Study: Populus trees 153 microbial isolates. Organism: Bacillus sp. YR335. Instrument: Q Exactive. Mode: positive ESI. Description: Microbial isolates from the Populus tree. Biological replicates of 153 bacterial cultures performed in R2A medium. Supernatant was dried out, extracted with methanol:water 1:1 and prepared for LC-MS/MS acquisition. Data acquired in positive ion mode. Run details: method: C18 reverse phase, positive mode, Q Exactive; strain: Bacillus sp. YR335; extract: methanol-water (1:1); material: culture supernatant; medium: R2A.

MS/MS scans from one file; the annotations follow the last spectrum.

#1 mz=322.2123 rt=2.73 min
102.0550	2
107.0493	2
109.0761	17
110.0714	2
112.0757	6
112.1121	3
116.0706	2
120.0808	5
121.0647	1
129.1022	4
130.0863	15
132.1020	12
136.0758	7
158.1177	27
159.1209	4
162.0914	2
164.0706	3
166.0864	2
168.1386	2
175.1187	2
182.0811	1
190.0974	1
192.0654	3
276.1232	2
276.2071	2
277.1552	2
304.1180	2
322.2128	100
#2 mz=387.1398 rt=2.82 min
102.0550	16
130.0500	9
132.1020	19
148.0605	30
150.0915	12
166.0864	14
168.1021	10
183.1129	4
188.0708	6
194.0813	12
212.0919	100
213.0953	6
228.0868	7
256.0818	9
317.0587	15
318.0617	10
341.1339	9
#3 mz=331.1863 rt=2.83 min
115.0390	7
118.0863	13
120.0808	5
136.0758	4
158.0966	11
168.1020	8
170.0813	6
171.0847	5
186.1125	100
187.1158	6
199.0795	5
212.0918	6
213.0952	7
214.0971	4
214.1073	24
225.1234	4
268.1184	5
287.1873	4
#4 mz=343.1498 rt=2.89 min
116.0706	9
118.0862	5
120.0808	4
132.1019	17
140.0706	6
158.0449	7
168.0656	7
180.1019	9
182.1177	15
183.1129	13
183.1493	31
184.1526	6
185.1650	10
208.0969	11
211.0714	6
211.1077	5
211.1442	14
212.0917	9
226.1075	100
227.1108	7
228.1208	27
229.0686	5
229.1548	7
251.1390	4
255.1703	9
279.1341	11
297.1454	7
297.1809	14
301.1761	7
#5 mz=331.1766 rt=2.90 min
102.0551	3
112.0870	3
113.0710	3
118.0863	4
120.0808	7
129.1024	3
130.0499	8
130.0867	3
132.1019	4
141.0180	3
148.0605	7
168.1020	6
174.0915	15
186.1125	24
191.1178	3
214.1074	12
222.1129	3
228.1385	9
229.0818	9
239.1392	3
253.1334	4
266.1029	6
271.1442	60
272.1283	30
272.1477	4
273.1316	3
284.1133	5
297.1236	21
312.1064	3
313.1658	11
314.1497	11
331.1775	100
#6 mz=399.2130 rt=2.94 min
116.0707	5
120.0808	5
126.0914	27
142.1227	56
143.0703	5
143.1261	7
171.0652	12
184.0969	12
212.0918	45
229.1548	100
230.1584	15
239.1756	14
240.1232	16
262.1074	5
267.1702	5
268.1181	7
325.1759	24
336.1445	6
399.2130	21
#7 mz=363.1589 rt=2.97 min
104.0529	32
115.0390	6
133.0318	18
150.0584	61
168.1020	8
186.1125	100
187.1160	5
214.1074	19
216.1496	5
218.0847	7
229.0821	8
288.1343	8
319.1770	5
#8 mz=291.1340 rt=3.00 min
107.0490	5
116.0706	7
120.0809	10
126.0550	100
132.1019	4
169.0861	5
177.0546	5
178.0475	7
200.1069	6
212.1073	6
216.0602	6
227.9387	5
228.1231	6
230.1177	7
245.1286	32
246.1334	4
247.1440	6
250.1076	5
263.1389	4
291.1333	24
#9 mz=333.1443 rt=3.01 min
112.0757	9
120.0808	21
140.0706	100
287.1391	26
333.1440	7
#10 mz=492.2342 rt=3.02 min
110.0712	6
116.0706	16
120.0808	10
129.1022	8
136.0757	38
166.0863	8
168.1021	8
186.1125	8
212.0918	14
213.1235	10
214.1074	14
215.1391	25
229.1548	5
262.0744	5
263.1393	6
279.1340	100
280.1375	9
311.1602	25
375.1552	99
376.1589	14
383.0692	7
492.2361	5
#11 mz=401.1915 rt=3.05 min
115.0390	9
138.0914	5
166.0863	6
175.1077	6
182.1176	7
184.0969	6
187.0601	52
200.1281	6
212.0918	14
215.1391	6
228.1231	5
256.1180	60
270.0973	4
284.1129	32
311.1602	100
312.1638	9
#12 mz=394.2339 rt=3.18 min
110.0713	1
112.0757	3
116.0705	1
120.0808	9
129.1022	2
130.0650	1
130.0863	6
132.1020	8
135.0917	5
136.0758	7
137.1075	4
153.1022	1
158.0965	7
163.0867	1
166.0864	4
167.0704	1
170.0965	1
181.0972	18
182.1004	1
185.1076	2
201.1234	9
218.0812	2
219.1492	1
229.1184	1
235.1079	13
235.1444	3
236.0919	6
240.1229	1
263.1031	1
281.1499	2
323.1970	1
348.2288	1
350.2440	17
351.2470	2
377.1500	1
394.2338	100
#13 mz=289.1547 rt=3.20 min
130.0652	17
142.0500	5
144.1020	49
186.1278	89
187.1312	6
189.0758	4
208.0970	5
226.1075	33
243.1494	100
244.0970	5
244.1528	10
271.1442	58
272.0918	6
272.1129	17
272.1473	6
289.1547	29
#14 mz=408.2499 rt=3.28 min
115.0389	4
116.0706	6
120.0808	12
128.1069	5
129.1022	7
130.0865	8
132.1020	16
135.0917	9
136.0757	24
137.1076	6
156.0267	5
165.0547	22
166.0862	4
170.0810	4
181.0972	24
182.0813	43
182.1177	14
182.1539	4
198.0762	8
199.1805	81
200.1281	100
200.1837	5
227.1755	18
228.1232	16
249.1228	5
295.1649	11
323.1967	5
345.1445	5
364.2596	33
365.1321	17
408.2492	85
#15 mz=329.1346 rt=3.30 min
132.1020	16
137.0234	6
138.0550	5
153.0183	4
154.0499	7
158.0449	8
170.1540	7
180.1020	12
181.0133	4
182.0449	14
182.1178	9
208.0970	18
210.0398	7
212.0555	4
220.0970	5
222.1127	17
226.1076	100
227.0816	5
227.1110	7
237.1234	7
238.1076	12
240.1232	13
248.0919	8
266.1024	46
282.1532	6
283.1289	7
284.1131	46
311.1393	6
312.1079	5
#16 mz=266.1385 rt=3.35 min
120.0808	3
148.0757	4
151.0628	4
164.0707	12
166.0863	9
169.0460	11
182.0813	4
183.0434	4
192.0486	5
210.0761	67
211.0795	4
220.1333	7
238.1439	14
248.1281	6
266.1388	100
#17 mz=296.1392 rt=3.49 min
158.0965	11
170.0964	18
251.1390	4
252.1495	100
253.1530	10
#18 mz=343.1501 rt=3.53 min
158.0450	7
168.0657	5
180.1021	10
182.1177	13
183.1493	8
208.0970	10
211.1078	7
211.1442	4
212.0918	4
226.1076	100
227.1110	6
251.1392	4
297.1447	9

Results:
1 (322.2123): The ion is C17H28N3O3+. Class: Carboxylic acids and derivatives. Confidence 0.97.
Assigned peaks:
102.0550 = C4H8NO2+
107.0493 = C7H7O+
109.0761 = C6H9N2+
110.0714 = C5H8N3+
112.0757 = C6H10NO+
112.1121 = C7H14N+
116.0706 = C5H10NO2+
121.0647 = C8H9O+
130.0863 = C6H12NO2+
132.1020 = C6H14NO2+
136.0758 = C8H10NO+
158.1177 = C8H16NO2+
162.0914 = C10H12NO+
164.0706 = C9H10NO2+
166.0864 = C9H12NO2+
168.1386 = C10H18NO+
182.0811 = C9H12NO3+
190.0974 = C10H12N3O+
192.0654 = C10H10NO3+
276.2071 = C16H26N3O+ (CH2O2 lost)
277.1552 = C15H21N2O3+ (C2H7N lost)
322.2128 = C17H28N3O3+ (precursor)
2 (387.1398): C16H23N2O9+; most likely C16H22N2O9 as [M+H]+. No structure assigned. Class: Carboxylic acids and derivatives.
Assigned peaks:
102.0550 = C4H8NO2+
130.0500 = C5H8NO3+
132.1020 = C6H14NO2+
148.0605 = C5H10NO4+
150.0915 = C9H12NO+
166.0864 = C9H12NO2+
168.1021 = C9H14NO2+
183.1129 = C9H15N2O2+
188.0708 = C11H10NO2+
194.0813 = C10H12NO3+
212.0919 = C10H14NO4+
228.0868 = C10H14NO5+
256.0818 = C11H14NO6+
341.1339 = C15H21N2O7+ (CH2O2 lost)
3 (331.1863): C15H27N2O6+; most likely C15H26N2O6 as [M+H]+. No structure assigned. Class: Carboxylic acids and derivatives. Confidence 0.95.
Assigned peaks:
115.0390 = C5H7O3+
118.0863 = C5H12NO2+
136.0758 = C8H10NO+
158.0966 = C11H12N+
168.1020 = C9H14NO2+
170.0813 = C8H12NO3+
186.1125 = C9H16NO3+
212.0918 = C10H14NO4+
214.1073 = C10H16NO4+
225.1234 = C11H17N2O3+
268.1184 = C13H18NO5+ (C2H9NO lost)
4 (343.1498): C15H23N2O7+; most likely C15H22N2O7 as [M+H]+. No structure assigned.
Assigned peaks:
116.0706 = C5H10NO2+
118.0862 = C5H12NO2+
132.1019 = C6H14NO2+
140.0706 = C7H10NO2+
158.0449 = C6H8NO4+
168.0656 = C8H10NO3+
180.1019 = C10H14NO2+
182.1177 = C10H16NO2+
183.1129 = C9H15N2O2+
183.1493 = C10H19N2O+
208.0969 = C11H14NO3+
211.0714 = C9H11N2O4+
211.1077 = C10H15N2O3+
211.1442 = C11H19N2O2+
212.0917 = C10H14NO4+
226.1075 = C11H16NO4+
229.1548 = C11H21N2O3+
251.1390 = C13H19N2O3+ (C2H4O4 lost)
255.1703 = C13H23N2O3+ (C2O4 lost)
279.1341 = C14H19N2O4+ (CH2O2 + H2O lost)
297.1454 = C14H21N2O5+ (CH2O2 lost)
5 (331.1766): Ion C17H23N4O3+; neutral C17H22N4O3, RDBE 9; structure open.
Assigned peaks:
102.0551 = C4H8NO2+
112.0870 = C5H10N3+
113.0710 = C5H9N2O+
118.0863 = C5H12NO2+
130.0499 = C5H8NO3+
130.0867 = C6H12NO2+
132.1019 = C6H14NO2+
168.1020 = C9H14NO2+
174.0915 = C11H12NO+
186.1125 = C9H16NO3+
191.1178 = C11H15N2O+
222.1129 = C12H16NO3+
228.1385 = C15H18NO+
239.1392 = C12H19N2O3+ (C5H4N2 lost)
253.1334 = C16H17N2O+ (CH6N2O2 lost)
271.1442 = C16H19N2O2+ (CH4N2O lost)
272.1283 = C16H18NO3+ (CH5N3 lost)
313.1658 = C17H21N4O2+ (H2O lost)
314.1497 = C17H20N3O3+ (NH3 lost)
331.1775 = C17H23N4O3+ (precursor)
6 (399.2130): The ion is C19H31N2O7+. Another ion of the same compound would help confirm this. Confidence 0.95.
Assigned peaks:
116.0707 = C5H10NO2+
126.0914 = C7H12NO+
142.1227 = C8H16NO+
143.0703 = C7H11O3+
171.0652 = C8H11O4+
184.0969 = C9H14NO3+
212.0918 = C10H14NO4+
229.1548 = C11H21N2O3+
239.1756 = C13H23N2O2+
240.1232 = C12H18NO4+
267.1702 = C14H23N2O3+
268.1181 = C13H18NO5+
325.1759 = C16H25N2O5+ (C3H6O2 lost)
336.1445 = C17H22NO6+ (C2H9NO lost)
399.2130 = C19H31N2O7+ (precursor)
7 (363.1589): C15H27N2O6S+; most likely C15H26N2O6S as [M+H]+. No structure assigned. Class: Carboxylic acids and derivatives.
Assigned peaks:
104.0529 = C4H10NS+
115.0390 = C5H7O3+
133.0318 = C5H9O2S+
150.0584 = C5H12NO2S+
168.1020 = C9H14NO2+
186.1125 = C9H16NO3+
214.1074 = C10H16NO4+
218.0847 = C9H16NO3S+
229.0821 = C9H13N2O5+
8 (291.1340): C15H19N2O4+; most likely C15H18N2O4 as [M+H]+. No structure assigned. Class: Carboxylic acids and derivatives.
Assigned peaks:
107.0490 = C7H7O+
116.0706 = C5H10NO2+
126.0550 = C6H8NO2+
132.1019 = C6H14NO2+
169.0861 = C9H13O3+
177.0546 = C10H9O3+
200.1069 = C13H14NO+ (C2H5NO3 lost)
212.1073 = C14H14NO+ (CH5NO3 lost)
230.1177 = C14H16NO2+ (CH3NO2 lost)
245.1286 = C14H17N2O2+ (CH2O2 lost)
247.1440 = C14H19N2O2+ (CO2 lost)
250.1076 = C13H16NO4+ (C2H3N lost)
263.1389 = C14H19N2O3+ (CO lost)
291.1333 = C15H19N2O4+ (precursor)
9 (333.1443): C17H21N2O5+; most likely C17H20N2O5 as [M+H]+. No structure assigned. Class: Carboxylic acids and derivatives. Confidence 0.81.
Assigned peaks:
112.0757 = C6H10NO+
140.0706 = C7H10NO2+
287.1391 = C16H19N2O3+ (CH2O2 lost)
333.1440 = C17H21N2O5+ (precursor)
10 (492.2342): C24H34N3O8+; most likely C24H33N3O8 as [M+H]+. No structure assigned. Confidence 0.99.
Assigned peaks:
110.0712 = C5H8N3+
116.0706 = C5H10NO2+
136.0757 = C8H10NO+
166.0863 = C9H12NO2+
168.1021 = C9H14NO2+
186.1125 = C9H16NO3+
212.0918 = C10H14NO4+
213.1235 = C10H17N2O3+
214.1074 = C10H16NO4+
215.1391 = C10H19N2O3+
229.1548 = C11H21N2O3+
263.1393 = C14H19N2O3+
279.1340 = C14H19N2O4+
311.1602 = C15H23N2O5+
375.1552 = C19H23N2O6+
492.2361 = C24H34N3O8+ (precursor)
11 (401.1915): C18H29N2O8+; most likely C18H28N2O8 as [M+H]+. No structure assigned. Class: Carboxylic acids and derivatives. Confidence 0.94.
Assigned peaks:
115.0390 = C5H7O3+
138.0914 = C8H12NO+
166.0863 = C9H12NO2+
175.1077 = C7H15N2O3+
182.1176 = C10H16NO2+
184.0969 = C9H14NO3+
187.0601 = C8H11O5+
200.1281 = C10H18NO3+
212.0918 = C10H14NO4+
215.1391 = C10H19N2O3+
228.1231 = C11H18NO4+
256.1180 = C12H18NO5+
270.0973 = C12H16NO6+
284.1129 = C13H18NO6+
311.1602 = C15H23N2O5+ (C3H6O3 lost)
12 (394.2339): C20H32N3O5+; most likely C20H31N3O5 as [M+H]+. No structure assigned.
Possible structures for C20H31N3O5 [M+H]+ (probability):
CCC(C)C(C(=O)O)N(C(=O)C(N)Cc1ccc(O)cc1)C(=O)C(N)C(C)C: 0.06
Tyr-Val-Leu, CC(C)CC(NC(=O)C(NC(=O)C(N)Cc1ccc(O)cc1)C(C)C)C(=O)O: 0.05
Val-Tyr-Ile, CCC(C)C(NC(=O)C(Cc1ccc(O)cc1)NC(=O)C(N)C(C)C)C(=O)O: 0.04
other: 0.85
Assigned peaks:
110.0713 = C5H8N3+
112.0757 = C6H10NO+
116.0705 = C5H10NO2+
130.0650 = C9H8N+
130.0863 = C6H12NO2+
132.1020 = C6H14NO2+
135.0917 = C8H11N2+
136.0758 = C8H10NO+
137.1075 = C8H13N2+
153.1022 = C8H13N2O+
158.0965 = C11H12N+
163.0867 = C9H11N2O+
166.0864 = C9H12NO2+
167.0704 = C9H11O3+
170.0965 = C12H12N+
181.0972 = C9H13N2O2+
185.1076 = C12H13N2+
201.1234 = C9H17N2O3+
218.0812 = C12H12NO3+
219.1492 = C13H19N2O+
229.1184 = C10H17N2O4+
235.1079 = C12H15N2O3+
235.1444 = C13H19N2O2+
236.0919 = C12H14NO4+
240.1229 = C12H18NO4+
263.1031 = C13H15N2O4+
281.1499 = C14H21N2O4+
323.1970 = C17H27N2O4+ (C3H5NO lost)
348.2288 = C19H30N3O3+ (CH2O2 lost)
350.2440 = C19H32N3O3+ (CO2 lost)
394.2338 = C20H32N3O5+ (precursor)
13 (289.1547): The ion is C16H21N2O3+. Class: Carboxylic acids and derivatives.
Assigned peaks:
130.0652 = C9H8N+
142.0500 = C6H8NO3+
144.1020 = C7H14NO2+
186.1278 = C13H16N+
208.0970 = C11H14NO3+ (C5H7N lost)
243.1494 = C15H19N2O+ (CH2O2 lost)
244.0970 = C14H14NO3+ (C2H7N lost)
271.1442 = C16H19N2O2+ (H2O lost)
289.1547 = C16H21N2O3+ (precursor)
14 (408.2499): C21H34N3O5+; most likely C21H33N3O5 as [M+H]+. No structure assigned. Confidence 0.81.
Possible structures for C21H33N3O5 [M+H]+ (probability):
Ile-Leu-Tyr, CCC(C)C(N)C(=O)NC(CC(C)C)C(=O)NC(Cc1ccc(O)cc1)C(=O)O: 0.20
Leu-Leu-Tyr, CC(C)CC(N)C(=O)NC(CC(C)C)C(=O)NC(Cc1ccc(O)cc1)C(=O)O: 0.12
Leu-Ile-Tyr, CCC(C)C(NC(=O)C(N)CC(C)C)C(=O)NC(Cc1ccc(O)cc1)C(=O)O: 0.08
Ile-Ile-Tyr, CCC(C)C(N)C(=O)NC(C(=O)NC(Cc1ccc(O)cc1)C(=O)O)C(C)CC: 0.08
other: 0.52
Assigned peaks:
115.0389 = C5H7O3+
116.0706 = C5H10NO2+
128.1069 = C7H14NO+
130.0865 = C6H12NO2+
132.1020 = C6H14NO2+
135.0917 = C8H11N2+
136.0757 = C8H10NO+
137.1076 = C8H13N2+
165.0547 = C9H9O3+
166.0862 = C9H12NO2+
170.0810 = C8H12NO3+
181.0972 = C9H13N2O2+
182.0813 = C9H12NO3+
182.1177 = C10H16NO2+
182.1539 = C11H20NO+
198.0762 = C9H12NO4+
199.1805 = C11H23N2O+
200.1281 = C10H18NO3+
227.1755 = C12H23N2O2+
228.1232 = C11H18NO4+
249.1228 = C13H17N2O3+
295.1649 = C15H23N2O4+
323.1967 = C17H27N2O4+ (C4H7NO lost)
364.2596 = C20H34N3O3+ (CO2 lost)
408.2492 = C21H34N3O5+ (precursor)
15 (329.1346): C14H21N2O7+; most likely C14H20N2O7 as [M+H]+. No structure assigned. Class: Carboxylic acids and derivatives.
Assigned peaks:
132.1020 = C6H14NO2+
137.0234 = C7H5O3+
138.0550 = C7H8NO2+
153.0183 = C7H5O4+
154.0499 = C7H8NO3+
158.0449 = C6H8NO4+
180.1020 = C10H14NO2+
181.0133 = C8H5O5+
182.0449 = C8H8NO4+
182.1178 = C10H16NO2+
208.0970 = C11H14NO3+
210.0398 = C9H8NO5+
212.0555 = C9H10NO5+
220.0970 = C12H14NO3+
222.1127 = C12H16NO3+
226.1076 = C11H16NO4+
227.0816 = C13H11N2O2+
237.1234 = C12H17N2O3+ (C2H4O4 lost)
238.1076 = C12H16NO4+ (C2H5NO3 lost)
240.1232 = C12H18NO4+ (C2H3NO3 lost)
248.0919 = C13H14NO4+ (CH7NO3 lost)
266.1024 = C13H16NO5+ (CH5NO2 lost)
283.1289 = C13H19N2O5+ (CH2O2 lost)
284.1131 = C13H18NO6+ (CH3NO lost)
312.1079 = C14H18NO7+ (NH3 lost)
16 (266.1385): The ion is C14H20NO4+.
Assigned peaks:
148.0757 = C9H10NO+
164.0707 = C9H10NO2+
166.0863 = C9H12NO2+
182.0813 = C9H12NO3+ (C5H8O lost)
210.0761 = C10H12NO4+ (C4H8 lost)
220.1333 = C13H18NO2+ (CH2O2 lost)
238.1439 = C13H20NO3+ (CO lost)
248.1281 = C14H18NO3+ (H2O lost)
266.1388 = C14H20NO4+ (precursor)
17 (296.1392): Ion formula probably C17H18N3O2+. Confidence 0.69.
Assigned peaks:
158.0965 = C11H12N+
170.0964 = C12H12N+
252.1495 = C16H18N3+ (CO2 lost)
18 (343.1501): C15H23N2O7+; most likely C15H22N2O7 as [M+H]+. No structure assigned. Confidence 0.97.
Assigned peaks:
158.0450 = C6H8NO4+
168.0657 = C8H10NO3+
180.1021 = C10H14NO2+
182.1177 = C10H16NO2+
183.1493 = C10H19N2O+
208.0970 = C11H14NO3+
211.1078 = C10H15N2O3+
211.1442 = C11H19N2O2+
212.0918 = C10H14NO4+
226.1076 = C11H16NO4+
251.1392 = C13H19N2O3+ (C2H4O4 lost)
297.1447 = C14H21N2O5+ (CH2O2 lost)
